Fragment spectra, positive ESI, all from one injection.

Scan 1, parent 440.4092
440.4093 <100.0> = precursor, 283.2632 <68.2> = C18H35O2+, 102.0912 <39.3> = C5H12NO+, 340.3211 <32.5> = C21H42NO2+, 85.0648 <13.8> = C5H9O+, 284.2667 <12.9>,
84.0811 <6.2> = C5H10N+, 341.3247 <6.1>, 123.1167 <5.2> = C9H15+, 81.0698 <4.9> = C6H9+, 300.2894 <3.2> = C18H38NO2+, 128.1066 <3.1> = C7H14NO+,
95.0853 <2.9> = C7H11+, 83.0849 <2.1>
Call: Ion C27H54NO3+, likely [M+H]+ of C27H53NO3; structure open. Retention 13.6 min.
Possible structures for C27H53NO3 [M+H]+ (probability): CCCCCCCCCCCCCCCC(=O)OCCN1C(C)(C)CC(O)CC1(C)C (in silico) 20%; none of these 80%

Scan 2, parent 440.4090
440.4094 <100.0> = precursor, 283.2632 <56.7> = C18H35O2+, 340.3213 <33.3> = C21H42NO2+, 102.0913 <33.0> = C5H12NO+, 85.0648 <11.2> = C5H9O+, 284.2669 <8.8>,
341.3253 <6.8>, 84.0806 <5.8> = C5H10N+, 81.0698 <4.5> = C6H9+, 123.1170 <4.0> = C9H15+, 300.2900 <2.9> = C18H38NO2+, 95.0853 <2.4> = C7H11+,
128.1068 <2.0>, 83.0856 <1.9>
Call: Ion C27H54NO3+, likely [M+H]+ of C27H53NO3; structure open. Retention 13.9 min.
Possible structures for C27H53NO3 [M+H]+ (probability): CCCCCCCCCCCCCCCC(=O)OCCN1C(C)(C)CC(O)CC1(C)C (in silico) 20%; none of these 80%

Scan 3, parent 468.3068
313.2734 <100.0> = C19H37O3+, 468.3071 <91.7> = precursor, 314.2762 <16.8>, 450.2959 <15.4> = C22H45NO6P+, 76.0754 <9.3> = C3H10NO+, 325.2713 <8.3> = C20H37O3+,
95.0849 <5.6> = C7H11+, 85.1005 <5.5> = C6H13+
Call: Composition C22H47NO7P+; not identified further. Retention 11.7 min.

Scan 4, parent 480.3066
325.2736 <100.0> = C20H37O3+, 480.3082 <96.2> = precursor, 326.2762 <22.8>, 462.2981 <16.0> = C23H45NO6P+, 230.0788 <6.8> = C6H17NO6P+, 76.0752 <6.8> = C3H10NO+,
156.0416 <5.0> = C3H11NO4P+
Call: Ion C23H47NO7P+, likely [M+H]+ of C23H46NO7P; structure open. Retention 11.6 min.
Possible structures for C23H46NO7P [M+H]+ (probability): CCCCCCCC=CCCCCCCCC(=O)OCC(O)COP(=O)(O)OCCNC (in silico) 15%; CCCCCCC1CC1CCCCCCCC(=O)OCC(O)COP(=O)(O)OCCNC (in silico) 4%; none of these 81%

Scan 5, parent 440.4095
440.4093 <100.0> = precursor, 283.2630 <65.8> = C18H35O2+, 340.3209 <35.4> = C21H42NO2+, 102.0911 <33.3> = C5H12NO+, 85.0646 <11.2> = C5H9O+, 284.2666 <10.8>,
341.3242 <7.8>, 123.1168 <5.6> = C9H15+, 84.0806 <5.4> = C5H10N+, 81.0698 <4.6> = C6H9+, 300.2892 <2.9> = C18H38NO2+, 95.0854 <2.4>,
128.1065 <2.0>
Call: Ion C27H54NO3+, likely [M+H]+ of C27H53NO3; structure open. Retention 13.6 min.
Possible structures for C27H53NO3 [M+H]+ (probability): CCCCCCCCCCCCCCCC(=O)OCCN1C(C)(C)CC(O)CC1(C)C (in silico) 20%; none of these 80%

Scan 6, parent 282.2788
282.2785 <100.0> = precursor, 265.2525 <18.5> = C18H33O+, 83.0856 <17.1> = C6H11+, 247.2419 <15.4> = C18H31+, 97.1013 <14.2> = C7H13+, 95.0855 <10.4> = C7H11+,
100.0757 <8.1> = C5H10NO+, 114.0911 <8.0> = C6H12NO+, 69.0698 <7.9>, 81.0697 <7.8> = C6H9+, 135.1169 <7.1> = C10H15+, 97.0648 <7.1> = C6H9O+,
109.1010 <7.0> = C8H13+, 121.1009 <6.8> = C9H13+, 107.0856 <6.3> = C8H11+, 111.1168 <6.2> = C8H15+, 93.0698 <6.0> = C7H9+, 111.0808 <5.8> = C7H11O+
Call: [M+H]+ of FA 18:1 amide, C18H35NO; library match, given at the level the spectrum supports. The chain is known only by its carbons and double bonds. Retention 14.7 min.

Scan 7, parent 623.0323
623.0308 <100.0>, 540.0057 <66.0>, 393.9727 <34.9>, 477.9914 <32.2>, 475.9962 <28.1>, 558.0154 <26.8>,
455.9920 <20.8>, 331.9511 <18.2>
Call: Not annotated. Retention 13.9 min.

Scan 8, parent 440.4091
440.4094 <100.0> = precursor, 283.2633 <46.5> = C18H35O2+, 340.3211 <24.8> = C21H42NO2+, 102.0912 <21.9> = C5H12NO+, 284.2668 <7.8>, 85.0648 <7.5> = C5H9O+,
341.3243 <4.9>, 123.1171 <4.1> = C9H15+, 84.0806 <3.4> = C5H10N+, 81.0699 <3.0> = C6H9+, 300.2900 <2.3> = C18H38NO2+, 128.1072 <1.6>,
95.0857 <1.5>
Call: Ion C27H54NO3+, likely [M+H]+ of C27H53NO3; structure open. Retention 13.9 min.
Possible structures for C27H53NO3 [M+H]+ (probability): CCCCCCCCCCCCCCCC(=O)OCCN1C(C)(C)CC(O)CC1(C)C (in silico) 20%; none of these 80%

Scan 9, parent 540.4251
540.4248 <100.0> = precursor, 283.2630 <89.2> = C18H35O2+, 340.3209 <87.1> = C21H42NO2+, 102.0910 <62.4> = C5H12NO+, 123.1166 <46.5> = C9H15+, 81.0695 <19.2> = C6H9+,
341.3244 <18.5>, 284.2664 <15.5>, 84.0805 <9.1> = C5H10N+, 95.0854 <5.5> = C7H11+, 366.3363 <5.0> = C23H44NO2+, 128.1070 <4.0> = C7H14NO+,
124.1199 <3.8>
Call: Ion C31H58NO6+, likely [M+H]+ of C31H57NO6; structure open. Likely class: Fatty Acyls. Retention 14.4 min.
Possible structures for C31H57NO6 [M+H]+ (probability): CCCCCCCCCCCCCCCC(=O)OCCN1C(C)(C)CC(OC(=O)CCC(=O)O)CC1(C)C (in silico) 23%; none of these 77%

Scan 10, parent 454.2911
313.2736 <100.0> = C19H37O3+, 454.2924 <28.4> = precursor, 314.2774 <19.7>, 282.2796 <18.2> = C18H36NO+, 436.2820 <15.1> = C21H43NO6P+, 85.1008 <8.6> = C6H13+,
393.2398 <7.8> = C19H38O6P+, 95.0853 <7.2> = C7H11+, 98.9839 <5.4> = H4O4P+, 109.1005 <5.4> = C8H13+, 71.0851 <4.6> = C5H11+, 216.0633 <4.6> = C5H15NO6P+,
81.0698 <4.2> = C6H9+, 283.2810 <3.9>, 437.2858 <3.6>, 155.0103 <3.6>, 123.1158 <3.2>, 315.2808 <3.1>
Call: [M+H]+ of LPE 16:0, C21H44NO7P (rule-based lipid annotation). Retention 11.6 min.

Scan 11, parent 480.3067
325.2734 <100.0> = C20H37O3+, 480.3083 <86.7> = precursor, 326.2780 <18.5>, 462.2973 <16.0> = C23H45NO6P+, 76.0753 <11.0> = C3H10NO+, 95.0850 <5.9> = C7H11+,
83.0849 <5.8> = C6H11+, 327.2815 <5.4>, 156.0423 <5.1> = C3H11NO4P+, 81.0693 <5.1> = C6H9+, 230.0794 <4.8>
Call: Ion C23H47NO7P+, likely [M+H]+ of C23H46NO7P; structure open. Likely class: Glycerophospholipids. Retention 11.6 min.
Possible structures for C23H46NO7P [M+H]+ (probability): CCCCCCCC=CCCCCCCCC(=O)OCC(O)COP(=O)(O)OCCNC (in silico) 15%; CCCCCCC1CC1CCCCCCCC(=O)OCC(O)COP(=O)(O)OCCNC (in silico) 4%; none of these 81%

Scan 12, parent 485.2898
133.1009 <100.0> = C10H13+, 105.0701 <25.4> = C8H9+, 91.0540 <18.7> = C7H7+, 149.0962 <14.1> = C10H13O+, 134.1043 <8.9>, 189.1117 <8.5>,
171.1019 <8.4>, 127.0746 <4.4>, 147.0810 <3.7> = C10H11O+, 85.0650 <3.6>, 111.0813 <3.6>, 153.0914 <3.4> = C9H13O2+
Call: C29H40O6, [M+H]+: CCCc1ccc(C2OC(C(O)CO)C3OC(c4ccc(CCC)cc4)OC(CCC)C3O2)cc1 or an isomer (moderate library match). Belongs to Benzenoids > Benzene and substituted derivatives. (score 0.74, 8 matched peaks). Retention 14.2 min.

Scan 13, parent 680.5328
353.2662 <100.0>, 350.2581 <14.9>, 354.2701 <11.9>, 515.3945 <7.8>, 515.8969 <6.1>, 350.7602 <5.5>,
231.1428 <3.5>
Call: Not annotated. Retention 14.6 min.

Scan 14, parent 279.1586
149.0234 <100.0> = C8H5O3+, 265.2524 <84.5>, 247.2423 <63.8>, 83.0855 <57.9> = C6H11+, 97.1011 <42.7> = C7H13+, 95.0856 <27.1> = C7H11+,
100.0757 <24.0>, 109.1005 <21.6> = C8H13+, 81.0695 <21.3> = C6H9+, 121.1017 <20.2> = C9H13+, 111.1174 <19.8> = C8H15+, 135.1166 <19.6> = C10H15+,
107.0862 <19.5> = C8H11+, 149.1328 <19.5> = C11H17+, 114.0916 <19.4>, 97.0650 <19.0> = C6H9O+, 69.0695 <18.6> = C5H9+, 111.0805 <17.9> = C7H11O+
Call: Ion C16H23O4+, likely [M+H]+ of C16H22O4; structure open. Retention 14.8 min.
Possible structures for C16H22O4 [M+H]+ (probability): Dibutyl phthalate, CCCCOC(=O)c1ccccc1C(=O)OCCCC 11%; Diisobutyl phthalate, CC(C)COC(=O)c1ccccc1C(=O)OCC(C)C 6%; none of these 83%

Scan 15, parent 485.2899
133.1010 <100.0> = C10H13+, 91.0542 <18.4> = C7H7+, 149.0959 <16.6> = C10H13O+, 134.1046 <10.5>, 171.1019 <9.4>, 189.1126 <8.3>,
111.0808 <4.8> = C7H11O+, 105.0695 <4.4> = C8H9+, 85.0647 <3.8>, 153.0911 <3.8> = C9H13O2+, 127.0752 <3.5>
Call: Level 3: C29H40O6 | [M+H]+ | CCCc1ccc(C2OC(C(O)CO)C3OC(c4ccc(CCC)cc4)OC(CCC)C3O2)cc1 or isomer. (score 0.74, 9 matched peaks). Retention 14.0 min.

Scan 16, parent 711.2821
711.2809 <100.0> = precursor, 281.1002 <32.6>, 367.1361 <32.6>, 453.1729 <20.7>, 195.0635 <11.6> = C8H12NaO4+, 539.2112 <10.7>,
454.1748 <5.7>, 282.1027 <5.2>
Call: Composition C32H48NaO16+; not identified further. Retention 11.8 min.

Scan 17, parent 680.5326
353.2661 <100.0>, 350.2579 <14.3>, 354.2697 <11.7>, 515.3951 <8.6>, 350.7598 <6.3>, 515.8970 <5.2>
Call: Unknown. Retention 14.6 min.

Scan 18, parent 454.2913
313.2733 <100.0> = C19H37O3+, 454.2919 <28.8> = precursor, 314.2769 <19.4>, 282.2796 <18.3> = C18H36NO+, 436.2811 <12.2> = C21H43NO6P+, 95.0853 <7.1> = C7H11+,
85.1010 <6.9> = C6H13+, 98.9841 <6.6> = H4O4P+, 393.2401 <5.7> = C19H38O6P+, 216.0621 <5.3> = C5H15NO6P+, 71.0851 <5.2> = C5H11+, 283.2827 <4.4>,
155.0104 <4.3> = C3H8O5P+, 109.1014 <3.7>, 83.0851 <3.5>, 437.2842 <3.4>, 315.2791 <3.2>
Call: LPE 16:0, C21H44NO7P, [M+H]+; lysophosphatidylethanolamine by its class-specific fragments. Retention 11.6 min.

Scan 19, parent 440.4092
440.4092 <100.0> = precursor, 283.2632 <73.5> = C18H35O2+, 102.0913 <37.6> = C5H12NO+, 340.3212 <36.9> = C21H42NO2+, 284.2670 <13.0>, 85.0648 <12.8> = C5H9O+,
341.3243 <7.7>, 84.0807 <6.8> = C5H10N+, 123.1167 <6.4> = C9H15+, 81.0696 <4.8> = C6H9+, 300.2903 <2.6>, 128.1067 <2.2>
Call: Ion C27H54NO3+, likely [M+H]+ of C27H53NO3; structure open. Retention 13.9 min.
Possible structures for C27H53NO3 [M+H]+ (probability): CCCCCCCCCCCCCCCC(=O)OCCN1C(C)(C)CC(O)CC1(C)C (in silico) 20%; none of these 80%

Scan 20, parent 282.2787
282.2788 <100.0> = precursor, 265.2522 <18.1> = C18H33O+, 83.0855 <15.6> = C6H11+, 97.1012 <13.9> = C7H13+, 247.2416 <13.4> = C18H31+, 95.0855 <9.2> = C7H11+,
69.0698 <8.3> = C5H9+, 114.0914 <7.3> = C6H12NO+, 100.0756 <7.3> = C5H10NO+, 81.0698 <7.0> = C6H9+, 93.0700 <6.8> = C7H9+, 97.0648 <6.2>,
135.1168 <5.9> = C10H15+, 111.1167 <5.8> = C8H15+, 121.1012 <5.3> = C9H13+, 109.1013 <5.3> = C8H13+, 111.0805 <5.0>, 107.0856 <5.0> = C8H11+
Call: FA 18:1 amide, C18H35NO, [M+H]+ (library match). Retention 14.7 min.

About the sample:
Organism: Burkholderia cenocepacia
Instrument: impact II
Strain: K56-2
Extract: ethyl acetate
Genotype: wild type
Method: positive mode, impact II
Medium: M9 minimal medium
Dataset: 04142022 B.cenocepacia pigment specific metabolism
